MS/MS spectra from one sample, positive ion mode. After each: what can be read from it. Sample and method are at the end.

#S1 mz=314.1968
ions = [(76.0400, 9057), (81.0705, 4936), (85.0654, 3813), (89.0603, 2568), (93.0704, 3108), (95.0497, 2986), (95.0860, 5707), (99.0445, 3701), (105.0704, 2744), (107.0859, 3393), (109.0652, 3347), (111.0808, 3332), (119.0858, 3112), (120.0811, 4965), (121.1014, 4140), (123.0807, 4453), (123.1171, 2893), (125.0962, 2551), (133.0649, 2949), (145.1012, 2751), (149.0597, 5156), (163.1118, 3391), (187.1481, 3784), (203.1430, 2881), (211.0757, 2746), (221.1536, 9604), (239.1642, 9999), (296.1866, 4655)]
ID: Ion formula C16H28NO5+; adduct and structure open. Estimated probability 0.97. Elutes at 148 s.

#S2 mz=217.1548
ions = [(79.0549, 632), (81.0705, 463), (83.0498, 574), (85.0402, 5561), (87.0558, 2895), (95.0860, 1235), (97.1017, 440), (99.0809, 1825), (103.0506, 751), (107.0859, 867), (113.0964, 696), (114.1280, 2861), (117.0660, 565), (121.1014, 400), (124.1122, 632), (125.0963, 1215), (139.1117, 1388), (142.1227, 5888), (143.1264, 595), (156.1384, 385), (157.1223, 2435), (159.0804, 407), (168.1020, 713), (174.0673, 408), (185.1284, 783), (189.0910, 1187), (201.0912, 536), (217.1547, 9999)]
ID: Best ion formula, uncertain: C10H21N2O3+. Estimated probability 0.81. Elutes at 153 s.

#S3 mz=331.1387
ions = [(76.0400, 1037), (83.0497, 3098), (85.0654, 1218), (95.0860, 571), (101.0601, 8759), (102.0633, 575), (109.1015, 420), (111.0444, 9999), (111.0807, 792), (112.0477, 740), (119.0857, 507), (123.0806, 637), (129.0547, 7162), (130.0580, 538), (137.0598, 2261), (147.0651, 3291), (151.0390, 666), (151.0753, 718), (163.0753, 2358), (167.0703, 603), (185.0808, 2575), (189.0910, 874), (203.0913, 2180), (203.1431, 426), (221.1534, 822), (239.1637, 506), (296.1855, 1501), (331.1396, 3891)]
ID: Likely formula C15H22O8 ([M+H]+, ion C15H23O8+). Estimated probability 0.74. Elutes at 156 s.

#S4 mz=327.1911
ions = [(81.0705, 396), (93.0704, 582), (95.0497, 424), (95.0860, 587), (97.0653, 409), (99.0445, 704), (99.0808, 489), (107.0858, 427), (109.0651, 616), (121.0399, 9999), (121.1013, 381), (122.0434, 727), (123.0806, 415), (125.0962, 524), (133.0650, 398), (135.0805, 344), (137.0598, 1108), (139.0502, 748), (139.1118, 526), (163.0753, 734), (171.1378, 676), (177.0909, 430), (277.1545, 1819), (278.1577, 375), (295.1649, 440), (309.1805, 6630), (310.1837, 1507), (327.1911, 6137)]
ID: Formula C16H26N2O5 ([M+H]+), rings plus double bonds: 5. No structure assigned. Elutes at 163 s.

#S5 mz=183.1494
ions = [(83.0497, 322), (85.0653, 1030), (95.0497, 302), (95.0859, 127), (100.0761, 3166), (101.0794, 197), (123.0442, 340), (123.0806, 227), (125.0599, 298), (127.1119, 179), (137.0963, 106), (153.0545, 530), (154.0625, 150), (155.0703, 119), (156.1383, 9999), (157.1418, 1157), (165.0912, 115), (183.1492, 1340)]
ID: Likely formula C10H18N2O ([M+H]+, ion C10H19N2O+). Estimated probability 0.99. Elutes at 177 s.

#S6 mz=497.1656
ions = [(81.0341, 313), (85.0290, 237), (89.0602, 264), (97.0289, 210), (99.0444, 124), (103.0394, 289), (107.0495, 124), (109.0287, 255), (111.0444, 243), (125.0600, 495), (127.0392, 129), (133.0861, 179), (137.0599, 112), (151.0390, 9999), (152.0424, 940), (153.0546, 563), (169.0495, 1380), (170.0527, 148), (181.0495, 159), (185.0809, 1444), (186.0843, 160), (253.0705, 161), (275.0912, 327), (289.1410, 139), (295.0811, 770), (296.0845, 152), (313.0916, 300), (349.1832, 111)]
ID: Ion formula C23H29O12+; adduct and structure open. Estimated probability 1.00. Elutes at 179 s.

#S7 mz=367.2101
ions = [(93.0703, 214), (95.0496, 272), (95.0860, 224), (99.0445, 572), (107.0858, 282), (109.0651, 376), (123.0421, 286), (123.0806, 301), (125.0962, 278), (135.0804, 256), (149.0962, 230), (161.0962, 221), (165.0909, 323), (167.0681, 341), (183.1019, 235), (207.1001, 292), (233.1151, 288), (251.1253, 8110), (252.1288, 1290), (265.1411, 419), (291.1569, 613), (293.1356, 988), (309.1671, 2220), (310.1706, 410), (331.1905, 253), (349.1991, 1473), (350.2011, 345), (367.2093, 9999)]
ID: Ion formula C18H32NaO6+; adduct and structure open. Another ion of the same compound would help confirm this. Estimated probability 0.95. Elutes at 180 s.

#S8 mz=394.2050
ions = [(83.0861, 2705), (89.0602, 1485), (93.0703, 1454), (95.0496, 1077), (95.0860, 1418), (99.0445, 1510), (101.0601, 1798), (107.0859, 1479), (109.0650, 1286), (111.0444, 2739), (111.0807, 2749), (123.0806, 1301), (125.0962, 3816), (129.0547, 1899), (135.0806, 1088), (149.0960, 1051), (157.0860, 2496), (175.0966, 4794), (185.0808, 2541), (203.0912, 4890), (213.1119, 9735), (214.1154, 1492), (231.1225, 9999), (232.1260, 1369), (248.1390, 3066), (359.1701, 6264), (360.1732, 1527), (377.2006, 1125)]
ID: Likely formula C17H28O9 ([M+NH4]+, ion C17H32NO9+). Estimated probability 0.98. Elutes at 186 s.

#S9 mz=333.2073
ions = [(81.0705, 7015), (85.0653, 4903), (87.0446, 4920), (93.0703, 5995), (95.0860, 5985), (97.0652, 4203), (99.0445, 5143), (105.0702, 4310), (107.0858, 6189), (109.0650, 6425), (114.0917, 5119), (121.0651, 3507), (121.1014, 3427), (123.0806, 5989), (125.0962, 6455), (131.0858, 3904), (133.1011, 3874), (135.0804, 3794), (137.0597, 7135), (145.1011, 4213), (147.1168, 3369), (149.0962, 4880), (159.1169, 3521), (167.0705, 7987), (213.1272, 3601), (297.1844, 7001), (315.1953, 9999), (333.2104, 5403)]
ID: Ion formula C20H29O4+; adduct and structure open. Estimated probability 0.93. Elutes at 194 s.

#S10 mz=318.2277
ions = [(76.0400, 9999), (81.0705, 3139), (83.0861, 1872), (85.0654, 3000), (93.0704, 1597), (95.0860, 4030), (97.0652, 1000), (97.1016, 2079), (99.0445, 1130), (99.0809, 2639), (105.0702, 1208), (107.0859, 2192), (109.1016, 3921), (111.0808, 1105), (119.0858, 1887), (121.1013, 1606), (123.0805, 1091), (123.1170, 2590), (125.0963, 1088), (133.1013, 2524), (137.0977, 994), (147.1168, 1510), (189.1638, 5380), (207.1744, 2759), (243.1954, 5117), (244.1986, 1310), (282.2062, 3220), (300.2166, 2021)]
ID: Likely formula C16H31NO5 ([M+H]+, ion C16H32NO5+). Class: Carboxylic acids and derivatives. Estimated probability 0.95. Elutes at 201 s.

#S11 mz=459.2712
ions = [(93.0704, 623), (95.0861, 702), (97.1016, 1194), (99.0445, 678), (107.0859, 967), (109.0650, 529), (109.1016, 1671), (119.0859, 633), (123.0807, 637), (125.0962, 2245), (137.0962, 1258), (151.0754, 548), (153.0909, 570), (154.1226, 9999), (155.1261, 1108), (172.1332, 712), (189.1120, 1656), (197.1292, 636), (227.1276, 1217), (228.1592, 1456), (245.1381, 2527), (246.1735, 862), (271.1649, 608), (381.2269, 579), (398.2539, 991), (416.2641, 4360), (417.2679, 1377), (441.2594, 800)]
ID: Likely formula C22H38N2O8 ([M+H]+, ion C22H39N2O8+). Estimated probability 0.93. Elutes at 209 s.

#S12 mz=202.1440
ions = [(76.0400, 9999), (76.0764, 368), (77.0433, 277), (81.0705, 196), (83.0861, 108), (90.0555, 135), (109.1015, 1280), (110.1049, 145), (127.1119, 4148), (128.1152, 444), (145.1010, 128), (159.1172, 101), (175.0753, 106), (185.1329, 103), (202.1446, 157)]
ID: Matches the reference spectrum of Capryloylglycine. Formula C10H19NO3, ion [M+H]+, structure CCCCCCCC(O)=NCC(=O)O. Belongs to Carboxylic acids and derivatives. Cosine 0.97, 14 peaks. Elutes at 211 s.

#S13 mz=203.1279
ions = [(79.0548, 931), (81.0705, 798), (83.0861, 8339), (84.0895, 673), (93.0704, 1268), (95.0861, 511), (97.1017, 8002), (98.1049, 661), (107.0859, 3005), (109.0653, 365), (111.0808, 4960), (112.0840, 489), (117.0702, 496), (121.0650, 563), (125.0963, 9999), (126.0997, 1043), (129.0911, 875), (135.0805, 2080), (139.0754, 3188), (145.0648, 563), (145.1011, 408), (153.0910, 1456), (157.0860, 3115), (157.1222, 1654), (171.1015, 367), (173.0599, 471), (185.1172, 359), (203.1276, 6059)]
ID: Level 3: related to the [M+H]+ ion of Azelaic acid, O=C(O)CCCCCCCC(=O)O, with +CH2 (+14.0157 Da). Ion C10H19O4+, neutral C10H18O4. The scaffold is a hypothesis. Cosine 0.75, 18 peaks. Elutes at 216 s.

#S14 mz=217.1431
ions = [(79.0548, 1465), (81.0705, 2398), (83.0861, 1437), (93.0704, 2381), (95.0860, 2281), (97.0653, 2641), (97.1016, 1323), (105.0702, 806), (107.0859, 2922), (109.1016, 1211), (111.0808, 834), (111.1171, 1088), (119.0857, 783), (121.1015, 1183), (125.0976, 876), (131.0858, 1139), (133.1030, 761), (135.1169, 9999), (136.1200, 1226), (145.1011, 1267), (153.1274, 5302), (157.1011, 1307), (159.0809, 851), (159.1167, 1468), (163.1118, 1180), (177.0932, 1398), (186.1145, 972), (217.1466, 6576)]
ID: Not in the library, but it fragments like Dodecanedioic acid (O=C(O)CCCCCCCCCCC(=O)O) offset by -14.0157 = -CH2. Formula C11H20O4, [M+H]+. The formula is firmer than the structure. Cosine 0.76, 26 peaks. Elutes at 219 s.

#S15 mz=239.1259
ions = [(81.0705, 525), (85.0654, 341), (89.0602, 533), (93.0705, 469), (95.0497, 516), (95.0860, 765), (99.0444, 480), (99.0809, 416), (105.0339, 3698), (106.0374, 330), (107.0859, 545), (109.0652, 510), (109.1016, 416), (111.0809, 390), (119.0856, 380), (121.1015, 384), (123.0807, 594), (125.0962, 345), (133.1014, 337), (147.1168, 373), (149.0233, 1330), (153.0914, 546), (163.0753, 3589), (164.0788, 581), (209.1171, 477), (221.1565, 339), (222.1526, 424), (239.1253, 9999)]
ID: Likely formula C11H20O4 ([M+Na]+, ion C11H20NaO4+). Another ion of the same compound would help confirm this. Estimated probability 0.93. Elutes at 241 s.

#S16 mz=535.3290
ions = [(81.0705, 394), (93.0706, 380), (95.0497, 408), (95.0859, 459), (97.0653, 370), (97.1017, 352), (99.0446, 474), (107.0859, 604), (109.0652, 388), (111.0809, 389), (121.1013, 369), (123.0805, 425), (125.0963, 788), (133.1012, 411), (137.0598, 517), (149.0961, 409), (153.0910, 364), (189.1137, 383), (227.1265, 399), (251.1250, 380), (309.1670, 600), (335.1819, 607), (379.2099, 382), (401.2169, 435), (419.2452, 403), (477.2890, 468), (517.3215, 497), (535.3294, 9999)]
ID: Best formula C26H40F2N8O2 as [M+H]+; not identified further. Elutes at 242 s.

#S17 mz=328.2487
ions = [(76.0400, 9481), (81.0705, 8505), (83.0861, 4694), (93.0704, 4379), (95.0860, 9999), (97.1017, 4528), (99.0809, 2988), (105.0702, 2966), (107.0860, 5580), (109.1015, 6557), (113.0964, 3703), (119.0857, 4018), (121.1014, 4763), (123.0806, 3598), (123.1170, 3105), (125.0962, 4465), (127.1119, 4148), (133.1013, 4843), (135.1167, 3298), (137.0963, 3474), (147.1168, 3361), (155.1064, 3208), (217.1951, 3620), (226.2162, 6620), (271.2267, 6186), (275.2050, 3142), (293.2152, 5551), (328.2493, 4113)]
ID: Ion formula C18H34NO4+; adduct and structure open. Class: Carboxylic acids and derivatives. Estimated probability 1.00. Elutes at 243 s.

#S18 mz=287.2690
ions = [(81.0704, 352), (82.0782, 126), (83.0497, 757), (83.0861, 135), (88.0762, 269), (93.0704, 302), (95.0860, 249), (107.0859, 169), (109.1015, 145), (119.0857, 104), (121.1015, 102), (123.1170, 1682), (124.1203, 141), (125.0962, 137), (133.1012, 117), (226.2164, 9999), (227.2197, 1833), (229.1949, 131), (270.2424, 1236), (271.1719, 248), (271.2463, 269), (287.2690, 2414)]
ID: Likely formula C16H34N2O2 ([M+H]+, ion C16H35N2O2+). Estimated probability 0.99. Elutes at 254 s.
Chance of each structure for C16H34N2O2 [M+H]+: N-[2-(2-hydroxyethylamino)ethyl]dodecanamide, CCCCCCCCCCCC(=O)NCCNCCO, p=24%; none of these, p=76%

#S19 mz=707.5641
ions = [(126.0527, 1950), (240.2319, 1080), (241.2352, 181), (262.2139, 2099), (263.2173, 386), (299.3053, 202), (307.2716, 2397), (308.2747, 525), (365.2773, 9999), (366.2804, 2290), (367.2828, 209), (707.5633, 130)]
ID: Ion formula C38H76N4NaO6+; adduct and structure open. Class: Carboxylic acids and derivatives. Estimated probability 0.98. Elutes at 258 s.

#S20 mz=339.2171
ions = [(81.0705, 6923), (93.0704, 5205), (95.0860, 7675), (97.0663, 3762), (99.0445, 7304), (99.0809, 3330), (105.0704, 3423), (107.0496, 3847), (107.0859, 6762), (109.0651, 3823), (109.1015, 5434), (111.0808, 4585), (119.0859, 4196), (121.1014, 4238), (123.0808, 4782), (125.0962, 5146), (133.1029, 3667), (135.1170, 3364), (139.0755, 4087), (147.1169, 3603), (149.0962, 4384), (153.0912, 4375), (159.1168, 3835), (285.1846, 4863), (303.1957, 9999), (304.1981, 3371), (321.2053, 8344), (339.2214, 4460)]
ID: Likely formula C19H30O5 ([M+H]+, ion C19H31O5+). Estimated probability 0.84. Elutes at 262 s.

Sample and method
Listed for the study as a whole: Homo sapiens, environmental samples
MS platform: Orbitrap (Q-Exactive)
Preparation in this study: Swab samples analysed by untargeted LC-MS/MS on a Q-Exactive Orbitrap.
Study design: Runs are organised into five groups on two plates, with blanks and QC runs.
Material: swab
